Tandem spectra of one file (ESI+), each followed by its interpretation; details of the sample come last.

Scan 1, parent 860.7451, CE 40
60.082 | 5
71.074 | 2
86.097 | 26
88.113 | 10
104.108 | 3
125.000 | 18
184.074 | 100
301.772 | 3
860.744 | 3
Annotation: Lipid: PC O-42:0 (C50H102NO7P, [M+H]+). Eluted at 546 s.
Annotated peaks: 60.082 C3H10N+; 86.097 C5H12N+; 88.113 C5H14N+; 125.000 C2H6O4P+; 184.074 C5H15NO4P+; 860.744 C50H103NO7P+ precursor

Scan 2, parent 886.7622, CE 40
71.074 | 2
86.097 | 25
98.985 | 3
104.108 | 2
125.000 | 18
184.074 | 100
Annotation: [M+H]+ of PC O-44:1, C52H104NO7P (rule-based lipid annotation). Eluted at 544 s.
Annotated peaks: 86.097 C5H12N+; 125.000 C2H6O4P+; 184.074 C5H15NO4P+

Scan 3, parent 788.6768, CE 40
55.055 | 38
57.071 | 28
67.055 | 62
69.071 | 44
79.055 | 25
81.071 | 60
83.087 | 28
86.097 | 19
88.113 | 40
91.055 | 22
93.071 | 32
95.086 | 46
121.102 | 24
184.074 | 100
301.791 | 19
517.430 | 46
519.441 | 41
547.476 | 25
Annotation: Precursor ion composition C49H90NO6+; no structure assigned. Eluted at 538 s.
Annotated peaks: 55.055 C4H7+; 57.071 C4H9+; 67.055 C5H7+; 69.071 C5H9+; 79.055 C6H7+; 81.071 C6H9+; 83.087 C6H11+; 86.097 C5H12N+; 88.113 C5H14N+; 91.055 C7H7+; 93.071 C7H9+; 95.086 C7H11+; 121.102 C9H13+; 184.074 C9H12O4+•; 547.476 C35H63O4+

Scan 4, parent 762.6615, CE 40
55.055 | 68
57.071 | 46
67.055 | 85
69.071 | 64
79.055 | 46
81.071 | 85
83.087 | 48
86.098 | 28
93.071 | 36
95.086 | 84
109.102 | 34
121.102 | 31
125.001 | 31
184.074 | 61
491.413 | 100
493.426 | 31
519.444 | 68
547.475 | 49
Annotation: Level 4: C47H88NO6+. Eluted at 526 s.
Annotated peaks: 55.055 C4H7+; 57.071 C4H9+; 67.055 C5H7+; 69.071 C5H9+; 79.055 C6H7+; 81.071 C6H9+; 83.087 C6H11+; 86.098 C5H12N+; 93.071 C7H9+; 95.086 C7H11+; 109.102 C8H13+; 121.102 C9H13+; 184.074 C9H12O4+•; 491.413 C31H55O4+; 519.444 C33H59O4+; 547.475 C35H63O4+

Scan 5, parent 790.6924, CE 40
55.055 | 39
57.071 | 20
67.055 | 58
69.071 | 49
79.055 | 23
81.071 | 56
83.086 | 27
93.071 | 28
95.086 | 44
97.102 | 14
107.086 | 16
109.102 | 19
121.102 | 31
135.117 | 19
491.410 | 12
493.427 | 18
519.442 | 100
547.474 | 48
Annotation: Lipid: TG 46:3 (C49H88O6, [M+NH4]+). Eluted at 556 s.
Annotated peaks: 55.055 C4H7+; 57.071 C4H9+; 67.055 C5H7+; 69.071 C5H9+; 79.055 C6H7+; 81.071 C6H9+; 83.086 C6H11+; 93.071 C7H9+; 95.086 C7H11+; 97.102 C7H13+; 107.086 C8H11+; 109.102 C8H13+; 121.102 C9H13+; 135.117 C10H15+

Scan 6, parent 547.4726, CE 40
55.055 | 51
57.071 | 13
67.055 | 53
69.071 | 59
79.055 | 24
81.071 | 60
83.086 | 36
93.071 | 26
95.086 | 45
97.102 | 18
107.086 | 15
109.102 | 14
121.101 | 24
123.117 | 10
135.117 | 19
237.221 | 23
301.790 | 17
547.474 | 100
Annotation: Ion formula C35H63O4+; adduct and structure open. Class: Glycerolipids. Eluted at 552 s.
Annotated peaks: 55.055 C4H7+; 57.071 C4H9+; 67.055 C5H7+; 69.071 C5H9+; 79.055 C6H7+; 81.071 C6H9+; 83.086 C6H11+; 93.071 C7H9+; 95.086 C7H11+; 97.102 C7H13+; 107.086 C8H11+; 109.102 C8H13+; 121.101 C9H13+; 123.117 C9H15+; 135.117 C10H15+; 547.474 C35H63O4+ precursor

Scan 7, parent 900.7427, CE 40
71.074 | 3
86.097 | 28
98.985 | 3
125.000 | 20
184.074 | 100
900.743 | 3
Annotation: PC 44:1, C52H102NO8P, [M+H]+; phosphatidylcholine by its class-specific fragments. Sum composition; the individual chains are not resolved. Eluted at 526 s.
Annotated peaks: 86.097 C5H12N+; 125.000 C2H6O4P+; 184.074 C5H15NO4P+; 900.743 C52H103NO8P+ precursor

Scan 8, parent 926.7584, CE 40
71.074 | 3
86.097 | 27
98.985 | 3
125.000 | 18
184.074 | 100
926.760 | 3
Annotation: Lipid: PC 46:2 (C54H104NO8P, [M+H]+). Eluted at 523 s.
Annotated peaks: 86.097 C5H12N+; 125.000 C2H6O4P+; 184.074 C5H15NO4P+; 926.760 C54H105NO8P+ precursor

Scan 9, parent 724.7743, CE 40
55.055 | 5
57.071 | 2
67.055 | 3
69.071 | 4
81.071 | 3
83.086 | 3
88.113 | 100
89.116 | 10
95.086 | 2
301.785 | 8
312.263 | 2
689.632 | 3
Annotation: No annotation. Eluted at 537 s.

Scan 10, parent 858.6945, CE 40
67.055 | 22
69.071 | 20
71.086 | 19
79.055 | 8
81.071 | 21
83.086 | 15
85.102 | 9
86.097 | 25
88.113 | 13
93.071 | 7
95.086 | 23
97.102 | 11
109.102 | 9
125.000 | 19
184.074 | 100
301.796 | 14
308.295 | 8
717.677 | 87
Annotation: Ion formula C49H97NO8P+; adduct and structure open. Class: Glycerophospholipids. Eluted at 539 s.
Annotated peaks: 67.055 C5H7+; 69.071 C5H9+; 71.086 C5H11+; 79.055 C6H7+; 81.071 C6H9+; 83.086 C6H11+; 85.102 C6H13+; 86.097 C5H12N+; 88.113 C5H14N+; 93.071 C7H9+; 95.086 C7H11+; 97.102 C7H13+; 109.102 C8H13+; 125.000 C2H6O4P+; 184.074 C5H15NO4P+

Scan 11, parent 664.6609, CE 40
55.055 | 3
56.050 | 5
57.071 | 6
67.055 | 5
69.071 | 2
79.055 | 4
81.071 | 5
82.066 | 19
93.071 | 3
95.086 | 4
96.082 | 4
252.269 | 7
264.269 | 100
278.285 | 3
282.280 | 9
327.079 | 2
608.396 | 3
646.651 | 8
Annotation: [M+H]+ of Cer 18:1;O2/25:0, C43H85NO3 (rule-based lipid annotation). Eluted at 526 s.
Annotated peaks: 56.050 C3H6N+; 57.071 C4H9+; 67.055 C5H7+; 81.071 C6H9+; 82.066 C5H8N+; 95.086 C7H11+; 96.082 C6H10N+

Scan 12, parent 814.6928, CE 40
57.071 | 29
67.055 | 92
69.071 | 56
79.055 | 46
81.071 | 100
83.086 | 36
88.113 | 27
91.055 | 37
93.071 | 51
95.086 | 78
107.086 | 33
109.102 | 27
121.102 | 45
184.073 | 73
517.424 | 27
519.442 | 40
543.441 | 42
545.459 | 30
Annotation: Formula only (level 4): ion C51H92NO6+; adduct uncertain. Eluted at 543 s.
Annotated peaks: 57.071 C4H9+; 67.055 C5H7+; 69.071 C5H9+; 79.055 C6H7+; 81.071 C6H9+; 83.086 C6H11+; 88.113 C5H14N+; 91.055 C7H7+; 93.071 C7H9+; 95.086 C7H11+; 107.086 C8H11+; 109.102 C8H13+; 121.102 C9H13+; 545.459 C35H61O4+

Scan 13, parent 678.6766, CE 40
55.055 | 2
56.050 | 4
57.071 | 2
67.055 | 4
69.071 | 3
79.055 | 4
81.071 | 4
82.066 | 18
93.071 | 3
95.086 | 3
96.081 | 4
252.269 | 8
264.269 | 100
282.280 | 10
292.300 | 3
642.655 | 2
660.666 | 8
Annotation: Level 3: Cer 18:1;O2/26:0 | C44H87NO3 | [M+H]+. Eluted at 543 s.
Annotated peaks: 56.050 C3H6N+; 67.055 C5H7+; 82.066 C5H8N+; 96.081 C6H10N+

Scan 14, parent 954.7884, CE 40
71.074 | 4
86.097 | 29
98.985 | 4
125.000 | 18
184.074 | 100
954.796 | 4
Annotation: [M+H]+ of PC 48:2, C56H108NO8P. Eluted at 554 s.
Annotated peaks: 86.097 C5H12N+; 125.000 C2H6O4P+; 184.074 C5H15NO4P+; 954.796 C56H109NO8P+ precursor

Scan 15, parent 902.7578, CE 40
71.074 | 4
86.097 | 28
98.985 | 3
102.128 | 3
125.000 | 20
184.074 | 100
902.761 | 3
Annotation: Lipid: PC 44:0 (C52H104NO8P, [M+H]+). Eluted at 557 s.
Annotated peaks: 86.097 C5H12N+; 125.000 C2H6O4P+; 184.074 C5H15NO4P+; 902.761 C52H105NO8P+ precursor

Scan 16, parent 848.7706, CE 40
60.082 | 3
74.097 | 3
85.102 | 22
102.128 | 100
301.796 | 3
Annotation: Ion formula C53H102NO6+; adduct and structure open. Class: Glycerolipids. Eluted at 550 s.
Annotated peaks: 85.102 C6H13+

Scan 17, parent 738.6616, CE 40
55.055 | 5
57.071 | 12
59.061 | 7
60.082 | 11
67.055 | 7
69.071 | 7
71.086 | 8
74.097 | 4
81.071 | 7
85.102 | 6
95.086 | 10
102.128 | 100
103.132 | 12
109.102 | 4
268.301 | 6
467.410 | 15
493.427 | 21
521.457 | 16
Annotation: Ion formula C45H88NO6+; adduct and structure open. Class: Glycerolipids. Eluted at 542 s.
Annotated peaks: 55.055 C4H7+; 57.071 C4H9+; 67.055 C5H7+; 69.071 C5H9+; 71.086 C5H11+; 81.071 C6H9+; 85.102 C6H13+; 95.086 C7H11+; 109.102 C8H13+; 268.301 C18H38N+; 493.427 C31H57O4+

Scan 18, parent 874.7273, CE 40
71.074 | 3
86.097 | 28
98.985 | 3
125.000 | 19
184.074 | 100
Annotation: Fragments are those of a phosphatidylcholine. Mass fits PC 42:0, C50H100NO8P, as [M+H]+. Eluted at 525 s.
Annotated peaks: 86.097 C5H12N+; 125.000 C2H6O4P+; 184.074 C5H15NO4P+

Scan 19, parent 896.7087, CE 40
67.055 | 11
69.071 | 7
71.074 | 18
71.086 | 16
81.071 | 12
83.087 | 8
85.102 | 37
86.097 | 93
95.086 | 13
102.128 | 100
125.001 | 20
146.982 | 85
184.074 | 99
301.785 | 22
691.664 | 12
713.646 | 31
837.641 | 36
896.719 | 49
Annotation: Ion formula C50H100NNaO8P+; adduct and structure open. Class: Glycerophospholipids. Eluted at 523 s.
Annotated peaks: 67.055 C5H7+; 69.071 C5H9+; 71.086 C5H11+; 81.071 C6H9+; 83.087 C6H11+; 85.102 C6H13+; 86.097 C5H12N+; 95.086 C7H11+; 102.128 C6H16N+; 146.982 C2H5NaO4P+; 713.646 C45H86NaO4+ (C5H14NO4P lost); 837.641 C47H91NaO8P+ (C3H9N lost); 896.719 C50H100NNaO8P+ precursor

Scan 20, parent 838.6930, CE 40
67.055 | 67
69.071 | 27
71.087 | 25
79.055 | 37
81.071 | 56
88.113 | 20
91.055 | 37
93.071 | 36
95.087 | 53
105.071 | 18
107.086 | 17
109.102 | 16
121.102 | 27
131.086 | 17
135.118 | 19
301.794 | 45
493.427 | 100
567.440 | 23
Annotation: Ion C53H92NO6+, likely [M+NH4]+ of C53H88O6; structure open. Class: Glycerolipids. Eluted at 534 s.
Annotated peaks: 67.055 C5H7+; 69.071 C5H9+; 71.087 C5H11+; 79.055 C6H7+; 81.071 C6H9+; 91.055 C7H7+; 93.071 C7H9+; 95.087 C7H11+; 105.071 C8H9+; 107.086 C8H11+; 109.102 C8H13+; 121.102 C9H13+; 131.086 C10H11+; 135.118 C10H15+; 493.427 C31H57O4+

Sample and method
Organism or sample type: Homo sapiens
Mass spectrometer: Thermo Q Exactive HF hybrid Orbitrap
Time: 4 days
Material: A549 cells
Strain: A549
Treatment: mock infection (DMEM only)
Title: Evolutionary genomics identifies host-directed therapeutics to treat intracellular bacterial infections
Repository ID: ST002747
